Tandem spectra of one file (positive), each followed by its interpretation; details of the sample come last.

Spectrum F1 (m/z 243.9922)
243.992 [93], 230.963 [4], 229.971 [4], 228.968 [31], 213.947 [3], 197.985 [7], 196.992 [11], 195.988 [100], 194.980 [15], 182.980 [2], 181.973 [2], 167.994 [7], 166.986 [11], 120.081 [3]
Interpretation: C9H10NOS3+; most likely C9H9NOS3 as [M+H]+. No structure assigned. Likely class: Benzothiazoles. RT 468 s.
Peak assignments: m/z 166.986 C7H5NS2+•; m/z 167.994 C7H6NS2+ (loss of C2H4OS); m/z 194.980 C8H5NOS2+•; m/z 195.988 C8H6NOS2+ (loss of CH4S); m/z 228.968 C8H7NOS3+•; m/z 243.992 precursor
Possible structures for C9H9NOS3 [M+H]+ (probability): CSc1c(O)cc2scnc2c1SC (in silico) 7%; CSc1nc2ccc(O)c(SC)c2s1 (in silico) 4%; other 89%

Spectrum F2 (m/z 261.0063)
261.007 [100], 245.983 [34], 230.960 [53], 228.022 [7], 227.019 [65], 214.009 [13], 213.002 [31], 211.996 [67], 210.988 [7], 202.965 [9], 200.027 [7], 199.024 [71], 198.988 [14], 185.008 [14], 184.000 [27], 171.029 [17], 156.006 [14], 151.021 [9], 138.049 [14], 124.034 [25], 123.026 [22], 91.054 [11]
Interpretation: Composition C10H13O2S3+; not identified further. Likely class: Organooxygen compounds. RT 647 s.
Peak assignments: m/z 91.054 C7H7+ (loss of C3H6O2S3); m/z 123.026 C7H7S+ (loss of C3H6O2S2); m/z 124.034 C7H8S+•; m/z 138.049 C8H10S+•; m/z 151.021 C8H7OS+ (loss of C2H6OS2); m/z 156.006 C7H8S2+•; m/z 171.029 C8H11S2+ (loss of C2H2O2S); m/z 184.000 C8H8OS2+•; m/z 185.008 C8H9OS2+ (loss of C2H4OS); m/z 198.988 C8H7O2S2+ (loss of C2H6S); m/z 199.024 C9H11OS2+ (loss of CH2OS); m/z 202.965 C7H7OS3+ (loss of C3H6O); m/z 210.988 C9H7O2S2+ (loss of CH6S); m/z 211.996 C9H8O2S2+•; m/z 227.019 C10H11O2S2+ (loss of H2S); m/z 230.960 C8H7O2S3+ (loss of C2H6); m/z 245.983 C9H10O2S3+•; m/z 261.007 precursor

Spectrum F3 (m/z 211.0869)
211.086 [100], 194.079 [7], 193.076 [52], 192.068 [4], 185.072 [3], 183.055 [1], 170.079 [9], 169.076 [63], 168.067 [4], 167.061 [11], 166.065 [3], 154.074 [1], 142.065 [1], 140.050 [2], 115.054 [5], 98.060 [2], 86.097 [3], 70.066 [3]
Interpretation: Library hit: 1-acetyl beta carboline; C13H10N2O; [M+H]+; n1ccc2c([nH]c3ccccc32)c1C(C)=O. Compound class: Alkaloids and derivatives / Harmala alkaloids. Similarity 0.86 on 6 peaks. RT 456 s.
Peak assignments: m/z 166.065 C12H8N+ (loss of CH3NO); m/z 167.061 C11H7N2+ (loss of C2H4O); m/z 169.076 C11H9N2+ (loss of C2H2O); m/z 185.072 C11H9N2O+ (loss of C2H2); m/z 193.076 C13H9N2+ (loss of H2O); m/z 211.086 precursor

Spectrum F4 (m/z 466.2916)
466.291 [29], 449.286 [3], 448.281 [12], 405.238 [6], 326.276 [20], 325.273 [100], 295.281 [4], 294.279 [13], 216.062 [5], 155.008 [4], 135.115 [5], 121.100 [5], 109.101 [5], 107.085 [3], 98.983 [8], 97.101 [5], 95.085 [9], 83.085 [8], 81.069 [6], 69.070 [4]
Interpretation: Lipid: LPE 17:1 (C22H44NO7P, [M+H]+). Double-bond position and branching are not determined. RT 687 s.
Peak assignments: m/z 69.070 C5H9+; m/z 81.069 C6H9+; m/z 83.085 C6H11+; m/z 95.085 C7H11+; m/z 97.101 C7H13+; m/z 98.983 H4O4P+; m/z 109.101 C8H13+; m/z 121.100 C9H13+; m/z 216.062 C5H15NO6P+; m/z 294.279 C19H36NO+ (loss of C3H9O6P); m/z 325.273 C20H37O3+ (loss of C2H8NO4P); m/z 405.238 C20H38O6P+ (loss of C2H7NO); m/z 448.281 C22H43NO6P+ (loss of H2O); m/z 466.291 precursor

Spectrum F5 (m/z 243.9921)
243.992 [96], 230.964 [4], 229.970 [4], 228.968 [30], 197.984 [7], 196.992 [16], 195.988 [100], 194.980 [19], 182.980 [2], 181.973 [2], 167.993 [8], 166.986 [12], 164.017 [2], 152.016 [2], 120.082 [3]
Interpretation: C9H10NOS3+; most likely C9H9NOS3 as [M+H]+. No structure assigned. Likely class: Benzothiazoles. RT 470 s.
Peak assignments: m/z 166.986 C7H5NS2+•; m/z 167.993 C7H6NS2+ (loss of C2H4OS); m/z 194.980 C8H5NOS2+•; m/z 195.988 C8H6NOS2+ (loss of CH4S); m/z 228.968 C8H7NOS3+•; m/z 243.992 precursor
Possible structures for C9H9NOS3 [M+H]+ (probability): CSc1c(O)cc2scnc2c1SC (in silico) 7%; CSc1nc2ccc(O)c(SC)c2s1 (in silico) 4%; other 89%

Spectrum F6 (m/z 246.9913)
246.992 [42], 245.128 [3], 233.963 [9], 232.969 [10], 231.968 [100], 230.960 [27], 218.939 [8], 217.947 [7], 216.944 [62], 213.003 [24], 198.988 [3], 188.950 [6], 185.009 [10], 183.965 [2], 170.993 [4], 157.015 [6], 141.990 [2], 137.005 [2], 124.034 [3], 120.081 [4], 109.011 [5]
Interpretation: Level 2: C9H10O2S3 | [M+H]+ | CSC1=CC(=O)C(SC)=C(SC)C1=O Stereochemistry is not determined. Compound class: Organic oxygen compounds > Organooxygen compounds. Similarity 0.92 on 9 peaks. RT 543 s.
Peak assignments: m/z 185.009 C8H9OS2+ (loss of CH2OS); m/z 188.950 C6H5OS3+ (loss of C3H6O); m/z 213.003 C9H9O2S2+ (loss of H2S); m/z 216.944 C7H5O2S3+ (loss of C2H6); m/z 230.960 C8H7O2S3+ (loss of CH4); m/z 231.968 C8H8O2S3+•; m/z 246.992 precursor

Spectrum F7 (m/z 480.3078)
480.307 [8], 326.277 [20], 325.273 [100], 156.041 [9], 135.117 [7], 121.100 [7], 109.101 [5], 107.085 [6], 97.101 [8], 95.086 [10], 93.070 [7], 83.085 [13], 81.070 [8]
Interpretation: Composition C23H47NO7P+; not identified further. Likely class: Glycerophospholipids. RT 680 s.
Peak assignments: m/z 81.070 C6H9+; m/z 83.085 C6H11+; m/z 93.070 C7H9+; m/z 95.086 C7H11+; m/z 97.101 C7H13+; m/z 107.085 C8H11+; m/z 109.101 C8H13+; m/z 121.100 C9H13+; m/z 135.117 C10H15+; m/z 156.041 C3H11NO4P+; m/z 325.273 C20H37O3+ (loss of C3H10NO4P); m/z 480.307 precursor

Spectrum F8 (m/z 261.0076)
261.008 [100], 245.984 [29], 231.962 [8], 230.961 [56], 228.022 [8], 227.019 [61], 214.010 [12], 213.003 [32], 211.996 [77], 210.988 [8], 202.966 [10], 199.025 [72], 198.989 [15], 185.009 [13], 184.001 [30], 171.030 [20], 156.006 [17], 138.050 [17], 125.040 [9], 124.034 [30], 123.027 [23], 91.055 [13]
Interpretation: Composition C10H13O2S3+; not identified further. Likely class: Organooxygen compounds. RT 450 s.
Peak assignments: m/z 91.055 C7H7+ (loss of C3H6O2S3); m/z 123.027 C7H7S+ (loss of C3H6O2S2); m/z 124.034 C7H8S+•; m/z 138.050 C8H10S+•; m/z 156.006 C7H8S2+•; m/z 171.030 C8H11S2+ (loss of C2H2O2S); m/z 184.001 C8H8OS2+•; m/z 185.009 C8H9OS2+ (loss of C2H4OS); m/z 198.989 C8H7O2S2+ (loss of C2H6S); m/z 199.025 C9H11OS2+ (loss of CH2OS); m/z 202.966 C7H7OS3+ (loss of C3H6O); m/z 210.988 C9H7O2S2+ (loss of CH6S); m/z 211.996 C9H8O2S2+•; m/z 213.003 C9H9O2S2+ (loss of CH4S); m/z 214.010 C9H10O2S2+•; m/z 227.019 C10H11O2S2+ (loss of H2S); m/z 230.961 C8H7O2S3+ (loss of C2H6); m/z 245.984 C9H10O2S3+•; m/z 261.008 precursor

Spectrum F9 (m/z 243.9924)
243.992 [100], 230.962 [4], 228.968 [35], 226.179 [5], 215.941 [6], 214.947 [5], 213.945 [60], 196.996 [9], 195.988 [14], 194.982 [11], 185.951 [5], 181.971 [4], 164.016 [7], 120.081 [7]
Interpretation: C9H10NOS3+; most likely C9H9NOS3 as [M+H]+. No structure assigned. RT 456 s.
Peak assignments: m/z 120.081 C8H10N+ (loss of COS3); m/z 164.016 C8H6NOS+ (loss of CH4S2); m/z 185.951 C6H4NS3+ (loss of C3H6O); m/z 194.982 C8H5NOS2+•; m/z 195.988 C8H6NOS2+ (loss of CH4S); m/z 196.996 C8H7NOS2+•; m/z 213.945 C7H4NOS3+ (loss of C2H6); m/z 228.968 C8H7NOS3+•; m/z 243.992 precursor
Possible structures for C9H9NOS3 [M+H]+ (probability): CSc1nc2ccc(O)c(SC)c2s1 (in silico) 8%; CSc1cc(O)c2nc(SC)sc2c1 (in silico) 5%; CSc1nc2c(SC)cc(O)cc2s1 (in silico) 3%; other 84%

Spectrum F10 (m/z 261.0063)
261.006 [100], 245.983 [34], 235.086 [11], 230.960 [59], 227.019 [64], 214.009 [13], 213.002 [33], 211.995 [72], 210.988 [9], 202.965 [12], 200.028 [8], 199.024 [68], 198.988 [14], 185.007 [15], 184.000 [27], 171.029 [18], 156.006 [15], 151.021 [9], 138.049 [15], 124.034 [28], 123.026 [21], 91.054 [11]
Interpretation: Composition C10H13O2S3+; not identified further. Likely class: Organooxygen compounds. RT 646 s.
Peak assignments: m/z 91.054 C7H7+ (loss of C3H6O2S3); m/z 123.026 C7H7S+ (loss of C3H6O2S2); m/z 124.034 C7H8S+•; m/z 138.049 C8H10S+•; m/z 151.021 C8H7OS+ (loss of C2H6OS2); m/z 156.006 C7H8S2+•; m/z 171.029 C8H11S2+ (loss of C2H2O2S); m/z 184.000 C8H8OS2+•; m/z 198.988 C8H7O2S2+ (loss of C2H6S); m/z 199.024 C9H11OS2+ (loss of CH2OS); m/z 202.965 C7H7OS3+ (loss of C3H6O); m/z 210.988 C9H7O2S2+ (loss of CH6S); m/z 211.995 C9H8O2S2+•; m/z 227.019 C10H11O2S2+ (loss of H2S); m/z 230.960 C8H7O2S3+ (loss of C2H6); m/z 245.983 C9H10O2S3+•; m/z 261.006 precursor

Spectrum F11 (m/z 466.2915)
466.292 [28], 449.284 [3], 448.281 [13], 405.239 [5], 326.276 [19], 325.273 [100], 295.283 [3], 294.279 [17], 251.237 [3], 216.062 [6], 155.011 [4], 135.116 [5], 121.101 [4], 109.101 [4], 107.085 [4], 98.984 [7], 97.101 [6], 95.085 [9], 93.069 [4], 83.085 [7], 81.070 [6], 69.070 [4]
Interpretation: Fragments are those of a lysophosphatidylethanolamine. Mass fits LPE 17:1, C22H44NO7P, as [M+H]+. The chain is known only by its carbons and double bonds. RT 686 s.
Peak assignments: m/z 69.070 C5H9+; m/z 81.070 C6H9+; m/z 83.085 C6H11+; m/z 93.069 C7H9+; m/z 95.085 C7H11+; m/z 97.101 C7H13+; m/z 98.984 H4O4P+; m/z 107.085 C8H11+; m/z 109.101 C8H13+; m/z 135.116 C10H15+; m/z 216.062 C5H15NO6P+; m/z 294.279 C19H36NO+ (loss of C3H9O6P); m/z 325.273 C20H37O3+ (loss of C2H8NO4P); m/z 405.239 C20H38O6P+ (loss of C2H7NO); m/z 448.281 C22H43NO6P+ (loss of H2O); m/z 466.292 precursor

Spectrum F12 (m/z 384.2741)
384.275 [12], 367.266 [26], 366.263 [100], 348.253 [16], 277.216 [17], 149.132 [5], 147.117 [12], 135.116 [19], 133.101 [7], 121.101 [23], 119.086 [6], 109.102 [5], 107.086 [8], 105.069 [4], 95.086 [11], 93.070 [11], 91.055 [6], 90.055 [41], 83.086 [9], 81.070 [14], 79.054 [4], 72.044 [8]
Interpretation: C21H38NO5+; most likely C21H37NO5 as [M+H]+. No structure assigned. RT 622 s.
Peak assignments: m/z 72.044 C3H6NO+; m/z 79.054 C6H7+; m/z 81.070 C6H9+; m/z 83.086 C6H11+; m/z 90.055 C3H8NO2+; m/z 91.055 C7H7+; m/z 93.070 C7H9+; m/z 95.086 C7H11+; m/z 105.069 C8H9+; m/z 107.086 C8H11+; m/z 109.102 C8H13+; m/z 119.086 C9H11+; m/z 121.101 C9H13+; m/z 133.101 C10H13+; m/z 135.116 C10H15+; m/z 147.117 C11H15+; m/z 149.132 C11H17+; m/z 277.216 C18H29O2+ (loss of C3H9NO3); m/z 348.253 C21H34NO3+ (loss of 2 H2O); m/z 366.263 C21H36NO4+ (loss of H2O); m/z 384.275 precursor

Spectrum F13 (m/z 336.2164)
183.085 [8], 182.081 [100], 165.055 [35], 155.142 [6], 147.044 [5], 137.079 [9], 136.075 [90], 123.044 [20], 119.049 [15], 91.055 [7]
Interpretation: [M+H]+ of C10:0 N-Acyl Tyrosine (C19H29NO4); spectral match. CCCCCCCCCC(=O)NC(Cc1ccc(O)cc1)C(=O)O A positional isomer or stereoisomer could give the same spectrum. Class: Organic acids and derivatives > Carboxylic acids and derivatives. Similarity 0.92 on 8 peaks. RT 581 s.
Peak assignments: m/z 91.055 C7H7+ benzyl/tropylium; m/z 119.049 C8H7O+; m/z 123.044 C7H7O2+; m/z 136.075 C8H10NO+ tyrosine immonium; m/z 147.044 C9H7O2+ (loss of C10H23NO2); m/z 155.142 C10H19O+ (*C(=O)CCCCCCCCC); m/z 165.055 C9H9O3+ (*C(Cc1ccc(O)cc1)C(=O)O); m/z 182.081 C9H12NO3+ (*NC(Cc1ccc(O)cc1)C(=O)O)

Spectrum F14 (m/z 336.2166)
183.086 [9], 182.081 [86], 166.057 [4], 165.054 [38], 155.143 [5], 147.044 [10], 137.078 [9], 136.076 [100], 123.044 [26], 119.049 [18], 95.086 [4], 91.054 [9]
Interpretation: [M+H]+, C19H29NO4, CCCCCCCCCC(=O)NC(Cc1ccc(O)cc1)C(=O)O, C10:0 N-Acyl Tyrosine [level 2]. Belongs to Carboxylic acids and derivatives. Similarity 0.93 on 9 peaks. RT 582 s.
Peak assignments: m/z 91.054 C7H7+ benzyl/tropylium; m/z 95.086 C7H11+; m/z 119.049 C8H7O+; m/z 123.044 C7H7O2+; m/z 136.076 C8H10NO+ tyrosine immonium; m/z 147.044 C9H7O2+ (loss of C10H23NO2); m/z 155.143 C10H19O+ (*C(=O)CCCCCCCCC); m/z 165.054 C9H9O3+ (*C(Cc1ccc(O)cc1)C(=O)O); m/z 182.081 C9H12NO3+ (*NC(Cc1ccc(O)cc1)C(=O)O)

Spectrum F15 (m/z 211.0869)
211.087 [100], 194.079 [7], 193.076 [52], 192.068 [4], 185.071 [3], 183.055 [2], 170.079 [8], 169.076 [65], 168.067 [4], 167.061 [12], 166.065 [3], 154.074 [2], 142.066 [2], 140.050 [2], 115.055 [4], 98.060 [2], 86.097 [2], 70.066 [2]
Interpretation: C13H10N2O, seen as [M+H]+. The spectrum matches 1-acetyl beta carboline, c12ccnc(C(C)=O)c1[nH]c1ccccc12 (MSI level 2). Isomers are not excluded. Belongs to Alkaloids and derivatives > Harmala alkaloids. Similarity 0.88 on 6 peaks. RT 457 s.
Peak assignments: m/z 166.065 C12H8N+ (loss of CH3NO); m/z 167.061 C11H7N2+ (loss of C2H4O); m/z 169.076 C11H9N2+ (loss of C2H2O); m/z 185.071 C11H9N2O+ (loss of C2H2); m/z 193.076 C13H9N2+ (loss of H2O); m/z 211.087 precursor

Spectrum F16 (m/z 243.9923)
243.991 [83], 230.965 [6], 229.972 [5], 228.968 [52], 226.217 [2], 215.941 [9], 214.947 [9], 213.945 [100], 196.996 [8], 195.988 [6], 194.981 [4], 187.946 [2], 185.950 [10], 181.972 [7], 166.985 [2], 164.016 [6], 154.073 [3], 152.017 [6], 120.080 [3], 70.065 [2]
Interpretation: C9H10NOS3+; most likely C9H9NOS3 as [M+H]+. No structure assigned. RT 455 s.
Peak assignments: m/z 152.017 C7H6NOS+ (loss of C2H4S2); m/z 164.016 C8H6NOS+ (loss of CH4S2); m/z 181.972 C7H4NOS2+ (loss of C2H6S); m/z 185.950 C6H4NS3+ (loss of C3H6O); m/z 195.988 C8H6NOS2+ (loss of CH4S); m/z 213.945 C7H4NOS3+ (loss of C2H6); m/z 228.968 C8H7NOS3+•; m/z 243.991 precursor
Possible structures for C9H9NOS3 [M+H]+ (probability): CSc1nc2ccc(O)c(SC)c2s1 (in silico) 8%; CSc1cc(O)c2nc(SC)sc2c1 (in silico) 5%; CSc1nc2c(SC)cc(O)cc2s1 (in silico) 3%; other 84%

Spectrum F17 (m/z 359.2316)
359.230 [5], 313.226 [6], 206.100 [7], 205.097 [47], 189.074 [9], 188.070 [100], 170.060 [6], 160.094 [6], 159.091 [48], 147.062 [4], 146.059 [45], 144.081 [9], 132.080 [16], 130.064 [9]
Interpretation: C21H30N2O3, seen as [M+H]+. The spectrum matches C10:0 N-Acyl Tryptophan, CCCCCCCCCC(=O)NC(Cc1c[nH]c2ccccc12)C(=O)O (MSI level 2). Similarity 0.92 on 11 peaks. RT 663 s.
Peak assignments: m/z 130.064 C9H8N+ indolylmethyl (quinolinium); m/z 132.080 C9H10N+ (*Cc1c[nH]c2ccccc12); m/z 144.081 C10H10N+; m/z 146.059 C9H8NO+; m/z 159.091 C10H11N2+ tryptophan immonium; m/z 170.060 C11H8NO+ (loss of C10H23NO2); m/z 188.070 C11H10NO2+ (*C(Cc1c[nH]c2ccccc12)C(=O)O); m/z 205.097 C11H13N2O2+ (*NC(Cc1c[nH]c2ccccc12)C(=O)O); m/z 313.226 C20H29N2O+ (loss of CH2O2); m/z 359.230 precursor

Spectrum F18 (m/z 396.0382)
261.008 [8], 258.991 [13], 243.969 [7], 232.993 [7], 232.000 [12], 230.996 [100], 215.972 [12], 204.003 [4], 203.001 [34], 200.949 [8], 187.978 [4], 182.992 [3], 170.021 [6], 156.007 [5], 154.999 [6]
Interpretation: The ion is best explained as C16H14NO9S+. RT 662 s.
Peak assignments: m/z 203.001 C7H7O5S+ (loss of C9H7NO4); m/z 215.972 C7H4O6S+•; m/z 230.996 C8H7O6S+ (loss of C8H7NO3); m/z 232.993 C7H5O9+ (loss of C9H9NS); m/z 258.991 C9H7O7S+ (loss of C7H7NO2)

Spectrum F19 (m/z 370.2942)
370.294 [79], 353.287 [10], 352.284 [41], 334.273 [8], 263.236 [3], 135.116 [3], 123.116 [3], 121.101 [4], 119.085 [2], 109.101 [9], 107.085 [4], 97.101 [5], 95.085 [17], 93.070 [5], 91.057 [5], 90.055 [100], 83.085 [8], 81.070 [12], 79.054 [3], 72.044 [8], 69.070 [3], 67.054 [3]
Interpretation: Composition C21H40NO4+; not identified further. RT 633 s.
Peak assignments: m/z 72.044 C3H6NO+; m/z 81.070 C6H9+; m/z 83.085 C6H11+; m/z 90.055 C3H8NO2+; m/z 93.070 C7H9+; m/z 95.085 C7H11+; m/z 97.101 C7H13+; m/z 107.085 C8H11+; m/z 109.101 C8H13+; m/z 121.101 C9H13+; m/z 334.273 C21H36NO2+ (loss of 2 H2O); m/z 352.284 C21H38NO3+ (loss of H2O); m/z 370.294 precursor

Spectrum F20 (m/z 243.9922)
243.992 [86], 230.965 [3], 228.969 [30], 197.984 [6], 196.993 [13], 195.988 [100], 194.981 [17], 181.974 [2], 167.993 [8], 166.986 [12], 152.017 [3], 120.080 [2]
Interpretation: C9H10NOS3+; most likely C9H9NOS3 as [M+H]+. No structure assigned. Likely class: Benzothiazoles. RT 471 s.
Peak assignments: m/z 166.986 C7H5NS2+•; m/z 167.993 C7H6NS2+ (loss of C2H4OS); m/z 194.981 C8H5NOS2+•; m/z 195.988 C8H6NOS2+ (loss of CH4S); m/z 228.969 C8H7NOS3+•; m/z 243.992 precursor
Possible structures for C9H9NOS3 [M+H]+ (probability): CSc1c(O)cc2scnc2c1SC (in silico) 7%; CSc1nc2ccc(O)c(SC)c2s1 (in silico) 4%; other 89%

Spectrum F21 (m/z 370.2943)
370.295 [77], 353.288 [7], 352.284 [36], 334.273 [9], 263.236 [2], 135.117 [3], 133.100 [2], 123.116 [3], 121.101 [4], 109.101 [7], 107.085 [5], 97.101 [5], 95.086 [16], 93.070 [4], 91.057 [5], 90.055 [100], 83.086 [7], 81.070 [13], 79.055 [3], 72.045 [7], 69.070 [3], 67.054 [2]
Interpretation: Composition C21H40NO4+; not identified further. RT 632 s.
Peak assignments: m/z 72.045 C3H6NO+; m/z 81.070 C6H9+; m/z 83.086 C6H11+; m/z 90.055 C3H8NO2+; m/z 95.086 C7H11+; m/z 97.101 C7H13+; m/z 107.085 C8H11+; m/z 109.101 C8H13+; m/z 121.101 C9H13+; m/z 334.273 C21H36NO2+ (loss of 2 H2O); m/z 352.284 C21H38NO3+ (loss of H2O); m/z 370.295 precursor

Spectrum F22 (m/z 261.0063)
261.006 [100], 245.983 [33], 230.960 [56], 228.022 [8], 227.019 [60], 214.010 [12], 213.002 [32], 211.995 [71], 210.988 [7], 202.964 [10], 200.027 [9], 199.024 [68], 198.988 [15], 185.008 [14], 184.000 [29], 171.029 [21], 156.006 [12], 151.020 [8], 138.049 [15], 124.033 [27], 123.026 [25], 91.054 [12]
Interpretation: Composition C10H13O2S3+; not identified further. Likely class: Organooxygen compounds. RT 648 s.
Peak assignments: m/z 91.054 C7H7+ (loss of C3H6O2S3); m/z 123.026 C7H7S+ (loss of C3H6O2S2); m/z 124.033 C7H8S+•; m/z 138.049 C8H10S+•; m/z 151.020 C8H7OS+ (loss of C2H6OS2); m/z 156.006 C7H8S2+•; m/z 171.029 C8H11S2+ (loss of C2H2O2S); m/z 184.000 C8H8OS2+•; m/z 185.008 C8H9OS2+ (loss of C2H4OS); m/z 198.988 C8H7O2S2+ (loss of C2H6S); m/z 199.024 C9H11OS2+ (loss of CH2OS); m/z 202.964 C7H7OS3+ (loss of C3H6O); m/z 210.988 C9H7O2S2+ (loss of CH6S); m/z 211.995 C9H8O2S2+•; m/z 227.019 C10H11O2S2+ (loss of H2S); m/z 230.960 C8H7O2S3+ (loss of C2H6); m/z 245.983 C9H10O2S3+•; m/z 261.006 precursor

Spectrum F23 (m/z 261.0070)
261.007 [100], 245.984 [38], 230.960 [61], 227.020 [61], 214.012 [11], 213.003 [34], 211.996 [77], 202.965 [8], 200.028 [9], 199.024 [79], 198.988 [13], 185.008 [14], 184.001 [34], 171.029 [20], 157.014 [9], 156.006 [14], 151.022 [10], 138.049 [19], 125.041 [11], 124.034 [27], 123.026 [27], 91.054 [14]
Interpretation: Composition C10H13O2S3+; not identified further. Likely class: Organooxygen compounds. RT 530 s.
Peak assignments: m/z 91.054 C7H7+ (loss of C3H6O2S3); m/z 123.026 C7H7S+ (loss of C3H6O2S2); m/z 124.034 C7H8S+•; m/z 125.041 C7H9S+ (loss of C3H4O2S2); m/z 138.049 C8H10S+•; m/z 151.022 C8H7OS+ (loss of C2H6OS2); m/z 156.006 C7H8S2+•; m/z 157.014 C7H9S2+ (loss of C3H4O2S); m/z 171.029 C8H11S2+ (loss of C2H2O2S); m/z 184.001 C8H8OS2+•; m/z 185.008 C8H9OS2+ (loss of C2H4OS); m/z 198.988 C8H7O2S2+ (loss of C2H6S); m/z 199.024 C9H11OS2+ (loss of CH2OS); m/z 202.965 C7H7OS3+ (loss of C3H6O); m/z 211.996 C9H8O2S2+•; m/z 213.003 C9H9O2S2+ (loss of CH4S); m/z 214.012 C9H10O2S2+•; m/z 227.020 C10H11O2S2+ (loss of H2S); m/z 230.960 C8H7O2S3+ (loss of C2H6); m/z 245.984 C9H10O2S3+•; m/z 261.007 precursor

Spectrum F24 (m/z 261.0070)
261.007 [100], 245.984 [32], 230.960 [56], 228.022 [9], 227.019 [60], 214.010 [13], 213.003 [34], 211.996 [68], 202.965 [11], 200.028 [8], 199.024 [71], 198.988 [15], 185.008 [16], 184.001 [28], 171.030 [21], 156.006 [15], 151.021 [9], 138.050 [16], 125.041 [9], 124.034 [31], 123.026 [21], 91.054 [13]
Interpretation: Composition C10H13O2S3+; not identified further. Likely class: Organooxygen compounds. RT 533 s.
Peak assignments: m/z 91.054 C7H7+ (loss of C3H6O2S3); m/z 123.026 C7H7S+ (loss of C3H6O2S2); m/z 124.034 C7H8S+•; m/z 125.041 C7H9S+ (loss of C3H4O2S2); m/z 138.050 C8H10S+•; m/z 151.021 C8H7OS+ (loss of C2H6OS2); m/z 156.006 C7H8S2+•; m/z 171.030 C8H11S2+ (loss of C2H2O2S); m/z 184.001 C8H8OS2+•; m/z 185.008 C8H9OS2+ (loss of C2H4OS); m/z 198.988 C8H7O2S2+ (loss of C2H6S); m/z 199.024 C9H11OS2+ (loss of CH2OS); m/z 202.965 C7H7OS3+ (loss of C3H6O); m/z 211.996 C9H8O2S2+•; m/z 213.003 C9H9O2S2+ (loss of CH4S); m/z 227.019 C10H11O2S2+ (loss of H2S); m/z 230.960 C8H7O2S3+ (loss of C2H6); m/z 245.984 C9H10O2S3+•; m/z 261.007 precursor

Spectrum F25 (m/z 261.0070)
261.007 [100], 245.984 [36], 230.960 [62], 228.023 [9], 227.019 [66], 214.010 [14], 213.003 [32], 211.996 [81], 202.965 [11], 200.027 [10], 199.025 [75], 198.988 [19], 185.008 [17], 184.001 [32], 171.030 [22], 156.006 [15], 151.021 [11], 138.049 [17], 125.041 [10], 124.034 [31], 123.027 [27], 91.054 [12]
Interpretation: Composition C10H13O2S3+; not identified further. Likely class: Organooxygen compounds. RT 532 s.
Peak assignments: m/z 91.054 C7H7+ (loss of C3H6O2S3); m/z 123.027 C7H7S+ (loss of C3H6O2S2); m/z 124.034 C7H8S+•; m/z 125.041 C7H9S+ (loss of C3H4O2S2); m/z 138.049 C8H10S+•; m/z 151.021 C8H7OS+ (loss of C2H6OS2); m/z 156.006 C7H8S2+•; m/z 171.030 C8H11S2+ (loss of C2H2O2S); m/z 184.001 C8H8OS2+•; m/z 185.008 C8H9OS2+ (loss of C2H4OS); m/z 198.988 C8H7O2S2+ (loss of C2H6S); m/z 199.025 C9H11OS2+ (loss of CH2OS); m/z 202.965 C7H7OS3+ (loss of C3H6O); m/z 211.996 C9H8O2S2+•; m/z 213.003 C9H9O2S2+ (loss of CH4S); m/z 214.010 C9H10O2S2+•; m/z 227.019 C10H11O2S2+ (loss of H2S); m/z 230.960 C8H7O2S3+ (loss of C2H6); m/z 245.984 C9H10O2S3+•; m/z 261.007 precursor

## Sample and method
Sample origin: Burkholderia
Acquired on: impact
Strain: Burkholderia cenocepacia J2315
Medium: LB
Time: 24 h
Treatment: untreated control
Extract: ethyl acetate
Dataset: Burkholderia trimethoprim LB
Repository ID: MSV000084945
